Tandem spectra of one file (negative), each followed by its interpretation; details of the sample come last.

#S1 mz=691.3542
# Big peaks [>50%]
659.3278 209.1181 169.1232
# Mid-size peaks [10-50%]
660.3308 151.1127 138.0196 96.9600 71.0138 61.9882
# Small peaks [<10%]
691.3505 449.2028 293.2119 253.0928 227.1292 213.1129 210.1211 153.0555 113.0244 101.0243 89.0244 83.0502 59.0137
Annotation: The ion is C33H55O15-. (p = 0.93). Energy setting: 27.5.
Peak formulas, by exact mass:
  59.0137 C2H3O2-
  71.0138 C3H3O2-
  83.0502 C5H7O-
  89.0244 C3H5O3-
  101.0243 C4H5O3-
  113.0244 C5H5O3-
  151.1127 C10H15O-
  153.0555 C8H9O3-
  169.1232 C10H17O2-
  209.1181 C12H17O3-
  213.1129 C11H17O4-
  227.1292 C12H19O4-
  253.0928 C9H17O8-
  293.2119 C18H29O3-
  449.2028 C20H33O11-
  659.3278 C32H51O14- (CH4O lost)
  691.3505 C33H55O15- precursor

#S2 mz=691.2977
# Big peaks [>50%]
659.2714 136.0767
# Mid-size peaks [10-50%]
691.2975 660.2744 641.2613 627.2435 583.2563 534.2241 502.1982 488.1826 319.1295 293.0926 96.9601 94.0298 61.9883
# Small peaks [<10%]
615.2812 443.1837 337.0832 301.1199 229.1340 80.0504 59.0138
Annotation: The ion is C36H43N4O10-. (p = 0.91). Energy setting: 27.5.
Peak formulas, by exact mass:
  59.0138 C2H3O2-
  80.0504 C5H6N-
  94.0298 C5H4NO-
  136.0767 C8H10NO-
  229.1340 C14H17N2O-
  293.0926 C17H13N2O3-
  301.1199 C16H17N2O4-
  319.1295 C16H19N2O5-
  337.0832 C18H13N2O5-
  443.1837 C23H27N2O7-
  488.1826 C27H26N3O6-
  502.1982 C28H28N3O6-
  534.2241 C29H32N3O7-
  641.2613 C35H37N4O8- (CH6O2 lost)
  659.2714 C35H39N4O9- (CH4O lost)
  691.2975 C36H43N4O10- precursor

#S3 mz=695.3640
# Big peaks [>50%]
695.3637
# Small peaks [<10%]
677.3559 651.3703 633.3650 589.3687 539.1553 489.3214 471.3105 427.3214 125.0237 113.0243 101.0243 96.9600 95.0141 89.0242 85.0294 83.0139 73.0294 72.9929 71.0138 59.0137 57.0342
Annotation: Likely formula C36H56O13 ([M-H]-, ion C36H55O13-). (p = 0.82). Energy setting: 27.5.
Peak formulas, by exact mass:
  57.0342 C3H5O-
  59.0137 C2H3O2-
  71.0138 C3H3O2-
  72.9929 C2HO3-
  73.0294 C3H5O2-
  83.0139 C4H3O2-
  85.0294 C4H5O2-
  89.0242 C3H5O3-
  95.0141 C5H3O2-
  101.0243 C4H5O3-
  113.0243 C5H5O3-
  125.0237 C6H5O3-
  427.3214 C28H43O3-
  471.3105 C29H43O5-
  489.3214 C29H45O6-
  633.3650 C35H53O10- (CH2O3 lost)
  677.3559 C36H53O12- (H2O lost)
  695.3637 C36H55O13- precursor
Possible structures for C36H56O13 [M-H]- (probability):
  15% COC1C(O)C(OC2CCC3(C)C(CCC4C3CCC3(C)C(C5=CCOC5=O)CCC43O)C2)OC(C)C1OC1OC(CO)C(O)C(O)C1O
  14% Periplocin, COC1CC(OC2CCC3(C)C4CCC5(C)C(C6=CC(=O)OC6)CCC5(O)C4CCC3(O)C2)OC(C)C1OC1OC(CO)C(O)C(O)C1O
  9% COC1C(O)C(C)OC(OCC2OC(OC3CCC4(C)C(CCC5C4CCC4(C)C(C6=CC(=O)OC6)CCC54O)C3)C(O)C(O)C2O)C1O
  6% Neoodorobioside, COC1C(O)C(C)OC(OC2CCC3(C)C(CCC4C3CCC3(C)C(C5=CC(=O)OC5)CCC43O)C2)C1OC1OC(CO)C(O)C(O)C1O
  6% COC1C(O)C(OC2CCC3(C)C(CCC4C3CCC3(C)C(C5=CC(=O)OC5)CCC43O)C2)OC(CO)C1OC1OC(C)C(O)C(O)C1O
  50% other

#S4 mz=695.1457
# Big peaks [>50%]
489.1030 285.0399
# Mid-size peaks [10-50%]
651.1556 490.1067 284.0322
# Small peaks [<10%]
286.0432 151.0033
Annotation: [M-H]- of C30H32O19: Kaempferol 3-(6''-malonylglucoside)-7-glucoside, O=C(O)CC(=O)OCC1OC(Oc2c(-c3ccc(O)cc3)oc3cc(OC4OC(CO)C(O)C(O)C4O)cc(O)c3c2=O)C(O)C(O)C1O, or an isomer much like it. Class: Flavonoids. (p = 0.97). Energy setting: 27.5.
Peak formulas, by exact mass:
  284.0322 C15H8O6-•
  285.0399 C15H9O6-
  489.1030 C23H21O12-
  651.1556 C29H31O17- (CO2 lost)

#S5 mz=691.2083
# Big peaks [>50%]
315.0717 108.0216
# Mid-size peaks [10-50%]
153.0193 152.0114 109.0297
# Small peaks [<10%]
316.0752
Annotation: Best ion formula, uncertain: C29H39O19-. (p = 0.51). Energy setting: 27.5.
Peak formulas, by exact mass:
  108.0216 C6H4O2-•
  109.0297 C6H5O2-
  152.0114 C7H4O4-•
  153.0193 C7H5O4-
  315.0717 C13H15O9-

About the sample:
Study organism: Salix chienii
MS platform: Q Exactive
Dataset: Reference metabolome of Salix chienii, several tissues, redundant spectra removed
